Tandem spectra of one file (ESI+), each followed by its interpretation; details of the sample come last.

dict(spectrumId=1, selectedIonMz=279.1343, precursorCharge="1+", mzs=np.array([84.0804,87.0550,91.0551,114.0572,116.0715,117.0734,119.0479,119.0702,120.0811,121.0829,129.0689,136.0762,137.0805,147.0439,157.0630,158.0906,166.0882,175.0861,175.1201,177.1019,182.0609,200.0721,221.0885,234.1284,246.0793,262.1074,263.1064,279.1321]), intensities=np.array([0.118,0.124,0.300,0.049,0.963,0.123,0.203,0.049,0.232,0.056,0.046,1.000,0.148,0.084,0.048,0.053,0.097,0.108,0.059,0.051,0.059,0.210,0.199,0.076,0.236,0.092,0.147,0.222]), ion=["C5H10N+","","C7H7+","","C5H10NO2+","","","","C8H10N+","","","C8H10NO+","","C9H7O2+","","","","","","","","","","","","C14H16NO4+ (loss of NH3)","","C14H19N2O4+ precursor"])
Interpretation: C14H18N2O4, [M+H]+: tyrosyl-proline or an isomer (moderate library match). NC(Cc1ccc(O)cc1)C(=O)N1CCCC1C(=O)O. (Organic acids and derivatives / Carboxylic acids and derivatives). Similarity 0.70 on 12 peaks. Eluted at 1.2 min.

dict(spectrumId=2, selectedIonMz=285.1351, precursorCharge="1+", mzs=np.array([82.0549,83.0588,84.0438,84.0810,86.0968,93.0446,95.0593,110.0716,120.0805,129.1043,130.0639,130.1039,136.0791,138.0654,143.1206,144.0805,155.0813,166.0634,181.1425,185.1666,187.0889,212.1194,229.1578,255.1106,257.1398,258.1408,268.1116,285.1360]), intensities=np.array([0.015,0.023,0.015,0.016,0.028,0.016,0.025,0.346,0.096,0.023,0.015,0.017,0.014,0.011,0.014,0.016,0.015,0.052,0.011,0.016,0.019,0.069,0.011,0.012,0.064,0.015,0.033,1.000]), ion=["","","C4H6NO+","C5H10N+","C5H12N+","C5H5N2+","","C5H8N3+","C8H10N+","","","","","","","C10H10N+","C7H11N2O2+","","","","","C13H14N3+ (loss of C2H3NO2)","","","C14H17N4O+ (loss of CO)","","","C15H17N4O2+ precursor"])
Interpretation: Composition C15H17N4O2+; not identified further. Eluted at 1.6 min.
Candidates, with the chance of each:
  CYCLO(-HIS-PHE), O=C1NC(Cc2cnc[nH]2)C(=O)NC1Cc1ccccc1 as [M+H]+ 0.49
  Phe-his, NC(Cc1ccccc1)C(=O)NC(Cc1cnc[nH]1)C(=O)O as [M+H-H2O]+ 0.14
  none of these 0.37

dict(spectrumId=3, selectedIonMz=205.0974, precursorCharge="1+", mzs=np.array([86.0990,94.0717,98.9823,110.0732,114.0707,116.0531,118.0649,120.0804,121.0867,128.0467,130.0691,130.0890,131.0073,132.0810,135.0409,136.0576,143.0700,146.0591,151.0898,159.0917,162.0651,166.0316,169.0860,171.0695,186.0296,188.0717,189.0788,190.9996]), intensities=np.array([0.067,0.040,0.030,0.035,0.039,0.056,0.200,0.224,0.049,0.032,0.047,0.032,0.030,0.034,0.034,0.033,0.095,0.431,0.036,0.113,0.032,0.040,0.075,0.032,0.042,1.000,0.125,0.034]), ion=["","","","","","","C8H8N+ (loss of C3H5NO2)","C8H10N+ (loss of C3H3NO2)","","","","","","","","","","","","C10H11N2+ (loss of CH2O2)","","","","","","C11H10NO2+ (loss of NH3)","C11H11NO2+•",""])
Interpretation: Likely formula C11H12N2O2 ([M+H]+, ion C11H13N2O2+). Eluted at 1.6 min.
Candidates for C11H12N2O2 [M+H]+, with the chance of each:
  Tryptophan, NC(Cc1c[nH]c2ccccc12)C(=O)O 0.25
  2-(1H-indol-3-ylmethylamino)acetic acid, O=C(O)CNCc1c[nH]c2ccccc12 0.07
  none of these 0.68

dict(spectrumId=4, selectedIonMz=292.1299, precursorCharge="1+", mzs=np.array([84.0814,85.0297,86.0966,87.0780,110.0725,114.0992,115.0512,117.0766,117.1024,120.0817,123.0421,129.1015,130.0872,132.0789,136.0777,146.0610,159.0948,170.0630,171.0895,182.0827,188.0719,189.0719,190.1032,205.0979,246.1237,261.1537,270.1265,292.1331]), intensities=np.array([0.146,0.056,1.000,0.100,0.139,0.052,0.091,0.057,0.063,0.062,0.062,0.100,0.101,0.074,0.199,0.068,0.097,0.071,0.059,0.053,0.381,0.055,0.056,0.387,0.169,0.052,0.052,0.230]), ion=["C5H10N+","","C5H12N+","","","","C4H7N2O2+","","C5H13N2O+","C8H10N+","","C6H13N2O+","C6H12NO2+","","","C9H8NO+","","","","C9H12NO3+","C11H10NO2+","","","C11H13N2O2+ (loss of C3H5NO2)","C13H16N3O2+ (loss of CH2O2)","","","C14H18N3O4+ precursor"])
Interpretation: Likely formula C14H17N3O4 ([M+H]+, ion C14H18N3O4+). Likely class: Carboxylic acids and derivatives. Eluted at 2.0 min.
Candidates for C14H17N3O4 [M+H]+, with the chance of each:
  NC(CO)C(=O)NC(Cc1c[nH]c2ccccc12)C(=O)O 0.49
  NC(COC(=O)C(N)Cc1c[nH]c2ccccc12)C(=O)O 0.04
  none of these 0.47

dict(spectrumId=5, selectedIonMz=267.1457, precursorCharge="1+", mzs=np.array([82.0651,84.0807,86.0962,94.0650,103.0552,110.0709,112.0873,114.1027,116.0696,120.0808,121.0838,129.1028,132.1020,134.0967,136.0751,136.1133,137.1151,147.1136,156.0787,175.1210,178.1342,179.1180,180.1019,195.1608,226.1463,239.1528,250.1193,267.1455]), intensities=np.array([0.064,0.335,0.410,0.106,0.096,0.276,0.150,0.100,0.086,1.000,0.420,0.206,0.071,0.198,0.154,0.225,0.055,0.055,0.094,0.109,0.071,0.092,0.084,0.275,0.059,0.231,0.078,0.820]), ion=["C5H8N+","C5H10N+","C5H12N+","C6H8N+","C8H7+","C5H8N3+","C5H10N3+","C5H12N3+","","C8H10N+","","C6H13N2O+","C6H14NO2+","C9H12N+","C8H10NO+","C9H14N+","","C6H15N2O2+","","","C10H16N3+ (loss of C2H3NO3)","C10H15N2O+ (loss of C2H4N2O2)","C10H14NO2+ (loss of C2H5N3O)","C10H19N4+ (loss of C2O3)","","","C12H16N3O3+ (loss of NH3)","C12H19N4O3+ precursor"])
Interpretation: Ion formula probably C12H19N4O3+. Eluted at 2.3 min.

dict(spectrumId=6, selectedIonMz=295.1665, precursorCharge="1+", mzs=np.array([84.0443,84.0811,86.0964,91.0540,110.0713,118.0658,119.0496,120.0804,121.0641,129.1021,130.0887,132.0822,132.1004,136.0756,137.0794,159.0907,175.1190,247.1139,270.1241,272.1717,295.1676]), intensities=np.array([0.028,0.093,0.216,0.110,0.056,0.021,0.095,0.065,0.025,0.094,0.021,0.027,0.032,1.000,0.075,0.030,0.048,0.023,0.024,0.028,0.083]), ion=["C4H6NO+","C5H10N+","C5H12N+","C7H7+","","","C8H7O+","C8H10N+","C8H9O+","C6H13N2O+","","","","C8H10NO+","","","","","","","C15H23N2O4+ precursor"])
Interpretation: Formula C15H22N2O4, ion [M+H]+. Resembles H-Tyr-Leu-OH (CC(C)CC(NC(=O)C(N)Cc1ccc(O)cc1)C(=O)O) but not peak for peak; possibly an isomer. The spectrum does not separate it from H-Tyr-Ile-OH (CCC(C)C(NC(=O)C(N)Cc1ccc(O)cc1)C(=O)O). Compound class: Carboxylic acids and derivatives. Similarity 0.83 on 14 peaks. Eluted at 2.4 min.

dict(spectrumId=7, selectedIonMz=265.1551, precursorCharge="1+", mzs=np.array([84.0805,86.0963,103.0540,110.0717,116.0712,117.0739,120.0808,121.0841,129.1029,166.0869,167.0906,219.1518,263.1390,265.1554]), intensities=np.array([0.048,0.105,0.038,0.027,0.179,0.050,0.711,0.099,0.040,1.000,0.089,0.036,0.024,0.388]), ion=["C5H10N+","C5H12N+","C8H7+","","","","C8H10N+","","C6H13N2O+","C9H12NO2+ (loss of C5H9NO)","","","","C14H21N2O3+ precursor"])
Interpretation: Level 3: related to the [M+H]+ ion of Glycyl-L-phenylalanine, NCC(=O)NC(Cc1ccccc1)C(=O)O, with +C3H6 (+42.0470 Da). So [M+H]+ of C14H20N2O3. The scaffold is a hypothesis. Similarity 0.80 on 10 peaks. Eluted at 2.4 min.

dict(spectrumId=8, selectedIonMz=288.1917, precursorCharge="1+", mzs=np.array([84.0817,86.0965,87.1003,110.0719,112.0867,114.1018,116.0716,118.0863,120.0805,128.1075,129.1024,130.0658,130.1052,132.1022,136.0766,143.1185,144.0814,147.1155,156.0782,157.0977,158.0988,171.1136,175.1203,189.1236,199.1262,231.1671,259.1472,260.1973]), intensities=np.array([0.202,0.818,0.045,0.067,0.068,0.035,0.068,0.034,0.164,0.079,1.000,0.437,0.103,0.181,0.052,0.317,0.036,0.049,0.075,0.333,0.054,0.080,0.072,0.054,0.033,0.035,0.035,0.033]), ion=["C5H10N+","C5H12N+","","C5H8N3+","C5H10N3+","","C5H10NO2+","","C8H10N+","C7H14NO+","C6H13N2O+","C9H8N+","","C6H14NO2+","C8H10NO+","C7H15N2O+","","","","C7H13N2O2+","","C8H15N2O2+","","C8H17N2O3+ (loss of C5H9NO)","","","",""])
Interpretation: Likely formula C13H25N3O4 ([M+H]+, ion C13H26N3O4+). Eluted at 2.4 min.
Candidates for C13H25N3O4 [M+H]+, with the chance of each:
  Gly-Val-Leu, CC(C)CC(NC(=O)C(NC(=O)CN)C(C)C)C(=O)O 0.10
  Gly-Leu-Val, CC(C)CC(NC(=O)CN)C(=O)NC(C(=O)O)C(C)C 0.08
  Leu-Gly-Val, CC(C)CC(N)C(=O)NCC(=O)NC(C(=O)O)C(C)C 0.07
  Gly-Ile-Val, CCC(C)C(NC(=O)CN)C(=O)NC(C(=O)O)C(C)C 0.06
  Gly-Val-Ile, CCC(C)C(NC(=O)C(NC(=O)CN)C(C)C)C(=O)O 0.05
  none of these 0.64

dict(spectrumId=9, selectedIonMz=302.1504, precursorCharge="1+", mzs=np.array([86.0962,114.0555,115.0547,116.0707,117.0573,120.0804,125.0714,129.1033,130.0653,132.0808,133.0848,142.0648,143.0704,143.1198,144.0809,159.0920,160.0949,170.0612,171.0756,172.0770,257.1298,283.1084,285.1243,286.1273,302.1504]), intensities=np.array([0.066,0.132,0.073,0.185,0.080,0.022,0.025,0.020,0.188,0.391,0.032,0.097,0.025,0.046,0.151,1.000,0.102,0.193,0.075,0.036,0.067,0.042,0.786,0.136,0.166]), ion=["","","","","","","","","","C9H10N+","","","","","C10H10N+","C10H11N2+","","C11H8NO+","","","C15H17N2O2+ (loss of CH3NO)","","C16H17N2O3+ (loss of NH3)","","C16H20N3O3+ precursor"])
Interpretation: C16H19N3O3, [M+H]+: trp-pro or an isomer (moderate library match). NC(Cc1c[nH]c2ccccc12)C(=O)N1CCCC1C(=O)O. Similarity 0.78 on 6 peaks. Eluted at 2.5 min.

dict(spectrumId=10, selectedIonMz=622.3091, precursorCharge="1+", mzs=np.array([86.0966,87.0990,120.0808,130.0647,136.0749,141.1016,156.1017,159.0925,166.0859,183.1139,201.1247,202.1274,229.1187,230.1212,235.1062,263.1386,279.1710,344.1460,345.1502,346.1510,370.1982,378.1304,394.2024,429.2358,430.2388,457.2289,458.2361,622.3137]), intensities=np.array([0.400,0.034,0.125,0.025,0.023,0.054,0.071,0.046,0.100,0.054,0.758,0.122,0.307,0.046,0.031,0.061,0.147,1.000,0.170,0.025,0.026,0.035,0.037,0.175,0.036,0.246,0.060,0.040]), ion=["C5H12N+","","C8H10N+","","","C7H13N2O+","C8H14NO2+","C10H11N2+","C9H12NO2+","C9H15N2O2+","C9H17N2O3+","","C10H17N2O4+","","","C14H19N2O3+","C15H23N2O3+","C14H22N3O7+","","","","","","C19H33N4O7+","","C20H33N4O8+","","C29H44N5O10+ precursor"])
Interpretation: Likely formula C29H43N5O10 ([M+H]+, ion C29H44N5O10+). Eluted at 2.8 min.

dict(spectrumId=11, selectedIonMz=227.1759, precursorCharge="1+", mzs=np.array([86.0966,87.0975,98.0975,114.0914,115.0922,116.0702,143.1162,154.1592,155.1642,182.1539,183.1562,199.1810,208.0327,209.0272,210.1535,227.1760]), intensities=np.array([0.433,0.012,0.014,0.067,0.010,0.013,0.010,0.047,0.011,0.159,0.028,0.112,0.012,0.009,0.010,1.000]), ion=["C5H12N+","","","C6H12NO+","","","","C10H20N+ (loss of C2H3NO2)","","C11H20NO+ (loss of CH3NO)","","C11H23N2O+ (loss of CO)","","","","C12H23N2O2+ precursor"])
Interpretation: Likely formula C12H22N2O2 ([M+H]+, ion C12H23N2O2+). Likely class: Carboxylic acids and derivatives. Eluted at 2.9 min.
Candidates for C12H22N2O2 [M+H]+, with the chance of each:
  Cyclo(L-leucyl-leucyl), CC(C)CC1NC(=O)C(CC(C)C)NC1=O 0.51
  Cyclo-(Leu-Ile), CCC(C)C1N=C(O)C(CC(C)C)N=C1O 0.04
  none of these 0.45

dict(spectrumId=12, selectedIonMz=502.2109, precursorCharge="1+", mzs=np.array([86.0971,115.0548,118.0649,120.0813,125.0648,130.0652,132.0838,136.0780,144.0830,158.0923,159.0933,169.0770,170.0605,178.0521,188.0704,189.0725,199.1821,201.1246,205.0985,225.1061,227.1814,279.1556,295.1404,298.1094,306.1644,499.2138,499.2534,500.2363]), intensities=np.array([0.522,0.154,0.165,0.604,0.126,0.489,0.537,0.187,0.183,0.148,0.439,0.218,0.416,0.130,1.000,0.125,0.137,0.130,0.504,0.187,0.381,0.146,0.163,0.174,0.132,0.161,0.132,0.229]), ion=["C5H12N+","C9H7+","C8H8N+","C8H10N+","","C9H8N+","","","","C6H12N3O2+","","C11H9N2+","C11H8NO+","","C11H10NO2+","","","C9H17N2O3+","C11H13N2O2+","","","","C13H19N4O4+","","","","",""])
Interpretation: Likely formula C27H27N5O5 ([M+H]+, ion C27H28N5O5+). Likely class: Carboxylic acids and derivatives. Eluted at 3.0 min.
Candidates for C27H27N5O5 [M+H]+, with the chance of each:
  O=C1CCC(C(=O)NC(Cc2c[nH]c3ccccc23)C(=O)NC(Cc2c[nH]c3ccccc23)C(=O)O)N1 (in silico) 0.14
  none of these 0.86

dict(spectrumId=13, selectedIonMz=280.1549, precursorCharge="1+", mzs=np.array([84.0416,85.0283,86.0585,86.0966,119.0157,120.0805,121.0664,123.0816,132.1023,139.1142,147.0932,166.0842,183.0585,191.0368,194.1131,196.0744,203.1317,206.9866,216.1027,221.1267,226.1065,231.1483,234.1516,235.1530,236.1491,247.0857,250.1264,251.0704]), intensities=np.array([0.072,0.080,0.066,0.161,0.078,1.000,0.081,0.108,0.106,0.083,0.078,0.138,0.072,0.080,0.068,0.074,0.070,0.068,0.078,0.106,0.072,0.080,0.161,0.093,0.070,0.068,0.072,0.087]), ion=["","C4H5O2+","","C5H12N+","","C8H10N+","","C8H11O+","C6H14NO2+","","","","","","","","","","C13H14NO2+ (loss of C2H8O2)","","C11H16NO4+ (loss of C4H6)","","","","","","",""])
Interpretation: Composition C15H22NO4+; not identified further. Likely class: Carboxylic acids and derivatives. Eluted at 3.1 min.

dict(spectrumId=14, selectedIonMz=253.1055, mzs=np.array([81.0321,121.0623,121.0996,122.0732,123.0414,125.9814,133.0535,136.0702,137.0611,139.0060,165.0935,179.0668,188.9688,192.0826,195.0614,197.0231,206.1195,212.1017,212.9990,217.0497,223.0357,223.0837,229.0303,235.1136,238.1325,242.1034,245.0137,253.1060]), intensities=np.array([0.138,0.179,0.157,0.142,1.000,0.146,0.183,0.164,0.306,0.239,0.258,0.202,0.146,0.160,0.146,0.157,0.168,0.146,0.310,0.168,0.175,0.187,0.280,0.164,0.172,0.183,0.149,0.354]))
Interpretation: No annotation. Eluted at 3.2 min.

dict(spectrumId=15, selectedIonMz=255.0773, precursorCharge="1+", mzs=np.array([127.0552,128.0514,130.0645,140.0477,153.0563,154.0658,155.0648,156.0750,164.0501,179.0591,180.0660,181.0760,182.0774,191.0619,209.0715,210.0744,227.0815,228.0824,237.0673,238.0694,255.0776]), intensities=np.array([0.047,0.014,0.012,0.014,0.016,0.190,0.016,0.012,0.019,0.029,0.017,0.540,0.060,0.020,0.317,0.039,0.490,0.058,0.381,0.048,1.000]), ion=["C10H7+","","","","","C11H8N+","","","","","","C12H9N2+ (loss of C2H2O3)","","","C13H9N2O+ (loss of CH2O2)","","C13H11N2O2+ (loss of CO)","","C14H9N2O2+ (loss of H2O)","","C14H11N2O3+ precursor"])
Interpretation: Composition C14H11N2O3+; not identified further. Eluted at 3.3 min.

dict(spectrumId=16, selectedIonMz=767.4574, precursorCharge="1+", mzs=np.array([81.0696,85.0256,95.0839,109.1016,119.0864,121.0990,135.1154,149.1346,159.0307,159.1201,175.1507,177.1614,189.1610,203.1785,207.1788,217.1967,219.1752,247.2062,248.2030,298.0296,377.2150,405.3505,423.3613,424.3604,441.3733,442.3809,561.5453,599.3937]), intensities=np.array([0.178,0.115,0.128,0.264,0.236,0.118,0.148,0.146,0.103,0.148,0.162,0.131,0.093,0.177,0.143,0.204,0.140,0.135,0.101,0.094,0.116,0.136,0.719,0.145,1.000,0.281,0.093,0.160]), ion=["C6H9+","","","C8H13+","C9H11+","","","","","","","","","C15H23+","","C16H25+","C15H23O+","C17H27O+","","","","C30H45+","C30H47O+","","C30H49O2+","C30H50O2+•","","C36H55O7+"])
Interpretation: Composition C41H67O13+; not identified further. Eluted at 3.8 min.

dict(spectrumId=17, selectedIonMz=232.1700, precursorCharge="1+", mzs=np.array([86.0592,87.0672,95.0840,97.0644,98.0575,98.1038,107.0845,119.0851,120.0874,123.0842,126.0928,127.0087,139.1122,147.1186,155.0007,163.9703,175.0376,181.1082,188.9664,190.1272,190.9503,199.0535,199.1074,201.1373,211.0734,214.0996,223.0408,232.1689]), intensities=np.array([0.073,0.022,0.030,0.016,0.029,0.015,0.017,0.263,0.038,0.020,0.046,0.019,0.019,0.026,0.016,0.018,0.016,0.019,0.016,0.031,0.024,0.017,0.018,0.017,0.018,0.017,0.020,1.000]), ion=["C4H8NO+","","","C6H9O+","","","","C9H11+","","","","","C9H15O+ (loss of C6H7N)","","","","","","","","","","","","","","","C15H22NO+ precursor"])
Interpretation: Composition C15H22NO+; not identified further. Eluted at 3.9 min.

dict(spectrumId=18, selectedIonMz=315.2536, precursorCharge="1+", mzs=np.array([79.0532,81.0704,83.0847,85.1015,86.1048,93.0701,95.0856,97.0653,97.1011,99.0806,109.1028,113.0954,121.1031,123.1177,131.0871,135.1146,139.0099,147.1182,149.1327,153.1326,163.1498,165.1593,223.0543,225.0500,243.2134,261.2173,279.2335,299.0615]), intensities=np.array([0.148,0.319,0.130,0.092,0.091,0.091,0.327,0.073,0.093,0.245,0.110,0.249,0.076,0.129,0.091,0.121,0.118,0.162,0.129,0.151,0.092,0.078,0.110,0.087,0.161,0.137,1.000,0.125]), ion=["","C6H9+","C6H11+","C6H13+","","C7H9+","C7H11+","C6H9O+","C7H13+","C6H11O+","","C7H13O+","","C9H15+","","","","","C11H17+","","","","","","","","C18H31O2+ (loss of 2 H2O)",""])
Interpretation: Composition C18H35O4+; not identified further. Eluted at 4.2 min.

dict(spectrumId=19, selectedIonMz=297.2422, precursorCharge="1+", mzs=np.array([79.0543,93.0707,94.0720,95.0865,97.0651,109.0984,115.1155,121.1017,123.0802,123.1178,135.1148,139.0761,139.1109,143.0957,149.0974,174.1357,207.0314,210.9904,243.2109,248.9928,261.2269,263.1927,265.0191,268.9918,271.0848,279.2315,281.0518,283.0265]), intensities=np.array([0.349,0.191,0.121,0.505,0.166,0.178,0.163,0.243,0.114,0.361,0.151,0.139,0.267,0.161,0.153,0.116,0.104,0.186,0.131,0.126,0.312,0.104,0.220,0.153,0.126,1.000,0.235,0.136]), ion=["C6H7+","C7H9+","","C7H11+","C6H9O+","","","C9H13+","C8H11O+","C9H15+","","C8H11O2+","","","C10H13O+","","","","C18H27+ (loss of 3 H2O)","","","","","","","C18H31O2+ (loss of H2O)","",""])
Interpretation: Composition C18H33O3+; not identified further. Eluted at 4.3 min.

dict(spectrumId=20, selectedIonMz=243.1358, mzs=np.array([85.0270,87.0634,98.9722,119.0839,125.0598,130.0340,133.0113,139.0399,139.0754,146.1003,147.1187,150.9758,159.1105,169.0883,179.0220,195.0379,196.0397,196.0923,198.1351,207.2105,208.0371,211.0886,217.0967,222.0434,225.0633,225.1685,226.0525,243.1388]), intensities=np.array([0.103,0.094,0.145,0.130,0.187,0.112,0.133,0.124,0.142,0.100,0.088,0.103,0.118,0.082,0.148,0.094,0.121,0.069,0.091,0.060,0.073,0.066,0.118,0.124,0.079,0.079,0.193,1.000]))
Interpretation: Not annotated. Eluted at 4.8 min.

dict(spectrumId=21, selectedIonMz=406.1392, precursorCharge="1+", mzs=np.array([133.0133,137.0947,149.0449,152.0276,167.0560,168.0558,191.0018,207.0343,208.0285,209.0102,209.0248,210.0114,223.0643,224.0671,225.0447,226.0389,227.0402,248.9830,251.0395,281.0476,283.0491,297.0840,298.0813,299.0199,299.0639,300.0641,355.0703,371.1097]), intensities=np.array([0.063,0.053,0.277,0.040,0.315,0.049,0.128,0.394,0.039,0.075,0.095,0.041,1.000,0.219,0.658,0.060,0.089,0.076,0.047,0.134,0.052,0.236,0.074,0.036,0.328,0.112,0.102,0.047]), ion=["C4H5O5+","C7H14NaO+","C5H9O5+","C6H6N3S+","","","C6H7O5S+","C10H9NO2S+•","","","","","C8H15O5S+","","C11H10N2NaS+","","","C9H6NaO5S+","","","","","","","","","",""])
Interpretation: Best formula C17H25N3O5S as [M+Na]+; not identified further. Eluted at 5.5 min.

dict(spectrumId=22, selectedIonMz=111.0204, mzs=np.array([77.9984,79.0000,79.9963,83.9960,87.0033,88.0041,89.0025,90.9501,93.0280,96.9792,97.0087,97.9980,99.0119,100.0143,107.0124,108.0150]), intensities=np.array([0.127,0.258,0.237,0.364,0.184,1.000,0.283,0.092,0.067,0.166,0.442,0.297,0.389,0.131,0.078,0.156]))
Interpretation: No confident match or formula. Eluted at 6.3 min.

dict(spectrumId=23, selectedIonMz=463.1300, precursorCharge="1+", mzs=np.array([123.0403,123.0806,149.0464,167.0542,191.0020,191.9981,207.0322,209.0138,209.0375,223.0653,224.0623,225.0437,248.9870,265.0202,267.0001,281.0462,282.0485,283.0379,295.1566,297.0865,299.0640,300.0614,301.0573,355.0689,356.0853,357.0709,373.0963,461.3695]), intensities=np.array([0.108,0.093,0.260,0.102,0.261,0.096,0.457,0.133,0.066,1.000,0.157,0.682,0.214,0.072,0.158,0.361,0.141,0.135,0.076,0.144,0.992,0.233,0.104,0.378,0.104,0.083,0.062,0.118]), ion=["","C8H11O+","C8H7NO2+•","C6H12FO2S+","","","","","","","","","","","","","","","","","","","","C19H10F3N2O2+","C21H15F3S+•","","C23H12F3N2+ (loss of H10O3S)",""])
Interpretation: Composition C23H22F3N2O3S+; not identified further. Eluted at 7.4 min.

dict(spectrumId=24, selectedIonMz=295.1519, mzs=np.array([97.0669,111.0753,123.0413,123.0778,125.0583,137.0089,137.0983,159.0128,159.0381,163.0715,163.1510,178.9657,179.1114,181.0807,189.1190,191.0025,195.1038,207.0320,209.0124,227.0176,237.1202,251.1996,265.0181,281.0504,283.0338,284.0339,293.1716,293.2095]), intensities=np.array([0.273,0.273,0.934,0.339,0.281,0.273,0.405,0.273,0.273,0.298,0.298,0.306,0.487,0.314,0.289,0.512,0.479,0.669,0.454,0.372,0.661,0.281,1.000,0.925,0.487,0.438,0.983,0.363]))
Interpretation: Unknown. Eluted at 7.9 min.

dict(spectrumId=25, selectedIonMz=454.4264, precursorCharge="1+", mzs=np.array([95.0500,113.0575,121.0658,123.0421,137.0561,138.0767,138.1278,166.0585,166.1234,177.0967,181.0833,184.1324,192.1056,213.1266,235.0895,251.1328,253.1111,268.3013,270.3154,271.3271,320.1115,323.1894,331.2169,337.1733,436.4145,437.4200,438.4217,452.2846]), intensities=np.array([0.070,0.091,0.068,0.196,0.068,0.066,0.189,0.065,0.548,0.120,0.098,0.291,0.071,0.080,0.068,0.135,0.066,0.081,0.362,0.075,0.068,0.078,0.066,0.078,1.000,0.166,0.178,0.090]), ion=["C6H7O+","","C8H9O+","","","","C9H16N+","","C10H16NO+","","","","","","","","","C18H38N+","C18H40N+","","","","","","C28H54NO2+ (loss of H2O)","","",""])
Interpretation: Composition C28H56NO3+; not identified further. Eluted at 7.9 min.

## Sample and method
Mass spectrometer: maXis
Sample: run type: blank; method: maXis
Study: UCSF E lenta cultures of 30 isolates
Tags: culture
